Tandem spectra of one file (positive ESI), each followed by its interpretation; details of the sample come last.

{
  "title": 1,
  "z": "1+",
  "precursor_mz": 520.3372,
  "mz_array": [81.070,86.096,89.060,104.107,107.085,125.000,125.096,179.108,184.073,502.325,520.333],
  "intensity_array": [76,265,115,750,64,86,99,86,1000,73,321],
  "label": ["C6H9+","C5H12N+","","C5H14NO+","C8H11+","C2H6O4P+","C8H13O+","","C5H15NO4P+","",""]
}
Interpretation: LPC 18:2, C26H50NO7P, [M+H]+; lysophosphatidylcholine by its class-specific fragments. Eluted at 5.7 min.

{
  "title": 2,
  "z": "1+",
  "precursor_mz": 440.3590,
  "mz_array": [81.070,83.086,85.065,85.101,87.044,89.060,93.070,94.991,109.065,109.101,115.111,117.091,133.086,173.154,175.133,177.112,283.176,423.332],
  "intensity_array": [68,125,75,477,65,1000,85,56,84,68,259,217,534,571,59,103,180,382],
  "label": ["C6H9+","C6H11+","C5H9O+","C6H13+","C4H7O2+","C4H9O2+","C7H9+","","C7H9O+","C8H13+","C7H15O+","C6H13O2+","C6H13O3+","C10H21O2+","C9H19O3+","C8H17O4+","C12H27O7+","C22H47O7+ loss of NH3"]
}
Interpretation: Ion C22H50NO7+, likely [M+NH4]+ of C22H46O7; structure open. Confidence 0.95. Eluted at 5.6 min.
Structure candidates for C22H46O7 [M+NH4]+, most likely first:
  CCCCCCCCCCOCCOCCOCCOCCOCCOCCO, p=44%
  CC(C)CCCCCCCOCCOCCOCCOCCOCCOCCO, p=5%
  something else, p=51%

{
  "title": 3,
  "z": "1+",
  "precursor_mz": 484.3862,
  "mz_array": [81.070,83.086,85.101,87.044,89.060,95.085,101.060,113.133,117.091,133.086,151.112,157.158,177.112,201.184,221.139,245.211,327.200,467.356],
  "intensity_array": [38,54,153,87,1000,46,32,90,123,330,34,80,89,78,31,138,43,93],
  "label": ["","C6H11+","C6H13+","C4H7O2+","C4H9O2+","C7H11+","","C8H17+","C6H13O2+","C6H13O3+","","C10H21O+","C8H17O4+","C12H25O2+","","C14H29O3+","C14H31O8+","C24H51O8+ loss of NH3"]
}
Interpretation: Ion C24H54NO8+, likely [M+NH4]+ of C24H50O8; structure open. Confidence 0.92. Eluted at 5.7 min.
Structure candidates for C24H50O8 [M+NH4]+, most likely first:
  CCCCCCCCCCOCCOCCOCCOCCOCCOCCOCCO, p=49%
  CC(C)CCCCCCCOCCOCCOCCOCCOCCOCCOCCO, p=4%
  something else, p=47%

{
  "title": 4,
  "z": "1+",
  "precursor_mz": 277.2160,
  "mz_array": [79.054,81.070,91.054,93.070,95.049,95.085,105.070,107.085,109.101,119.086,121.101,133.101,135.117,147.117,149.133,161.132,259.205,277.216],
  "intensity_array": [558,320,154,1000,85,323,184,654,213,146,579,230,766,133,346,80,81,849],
  "label": ["C6H7+","C6H9+","C7H7+","C7H9+","C6H7O+","C7H11+","C8H9+","C8H11+","C8H13+","C9H11+","C9H13+","C10H13+","C10H15+","C11H15+","C11H17+","C12H17+","C18H27O+ loss of H2O","C18H29O2+ precursor"]
}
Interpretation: Ion formula C18H29O2+; adduct and structure open. Confidence 1.00. Eluted at 5.6 min.

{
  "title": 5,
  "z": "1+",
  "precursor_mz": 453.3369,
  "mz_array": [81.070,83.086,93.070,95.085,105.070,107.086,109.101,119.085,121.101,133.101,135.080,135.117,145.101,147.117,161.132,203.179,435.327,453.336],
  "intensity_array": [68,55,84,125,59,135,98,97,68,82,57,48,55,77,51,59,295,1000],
  "label": ["C6H9+","C6H11+","C7H9+","C7H11+","C8H9+","C8H11+","C8H13+","C9H11+","C9H13+","C10H13+","C9H11O+","C10H15+","C11H13+","C11H15+","C12H17+","C15H23+","C30H43O2+ loss of H2O","C30H45O3+ precursor"]
}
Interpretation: Ion formula C30H45O3+; adduct and structure open. Confidence 1.00. Eluted at 5.6 min.

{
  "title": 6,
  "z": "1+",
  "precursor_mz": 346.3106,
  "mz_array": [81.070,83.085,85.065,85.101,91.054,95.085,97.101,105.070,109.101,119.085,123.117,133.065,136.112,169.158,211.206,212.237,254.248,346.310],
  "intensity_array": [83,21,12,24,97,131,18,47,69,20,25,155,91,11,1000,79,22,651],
  "label": ["C6H9+","","","","C7H7+","C7H11+","","C8H9+","C8H13+","","","C9H9O+","C9H14N+","","C14H27O+","C14H30N+","","C23H40NO+ precursor"]
}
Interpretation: Tentative composition C23H40NO+. Confidence 0.53. Eluted at 5.7 min.

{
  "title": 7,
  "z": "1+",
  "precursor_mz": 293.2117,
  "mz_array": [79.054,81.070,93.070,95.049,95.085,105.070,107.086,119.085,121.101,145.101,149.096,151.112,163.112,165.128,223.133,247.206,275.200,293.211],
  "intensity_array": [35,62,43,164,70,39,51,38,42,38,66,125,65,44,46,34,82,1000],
  "label": ["C6H7+","C6H9+","C7H9+","C6H7O+","C7H11+","C8H9+","C8H11+","C9H11+","C9H13+","C11H13+","C10H13O+","C10H15O+","C11H15O+","C11H17O+","C13H19O3+ loss of C5H10","C17H27O+ loss of CH2O2","C18H27O2+ loss of H2O","C18H29O3+ precursor"]
}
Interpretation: Ion formula C18H29O3+; adduct and structure open. Confidence 1.00. Eluted at 5.6 min.

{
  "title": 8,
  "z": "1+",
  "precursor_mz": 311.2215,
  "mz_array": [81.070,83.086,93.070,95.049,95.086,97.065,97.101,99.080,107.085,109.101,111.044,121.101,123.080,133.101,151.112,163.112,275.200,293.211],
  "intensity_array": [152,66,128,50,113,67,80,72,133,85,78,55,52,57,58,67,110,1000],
  "label": ["C6H9+","C6H11+","C7H9+","C6H7O+","C7H11+","C6H9O+","C7H13+","C6H11O+","C8H11+","C8H13+","C6H7O2+","C9H13+","C8H11O+","C10H13+","C10H15O+","C11H15O+","C18H27O2+ loss of 2 H2O","C18H29O3+ loss of H2O"]
}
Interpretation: Ion formula C18H31O4+; adduct and structure open. Confidence 1.00. Eluted at 5.6 min.

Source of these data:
Study organism: Homo sapiens
Instrument: Q Exactive
Preparation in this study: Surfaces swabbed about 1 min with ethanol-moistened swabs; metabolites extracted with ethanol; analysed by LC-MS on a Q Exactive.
Run details: extract: ethanol; material: surface swab; setting: house
Title: Homechem LCMS data
Repository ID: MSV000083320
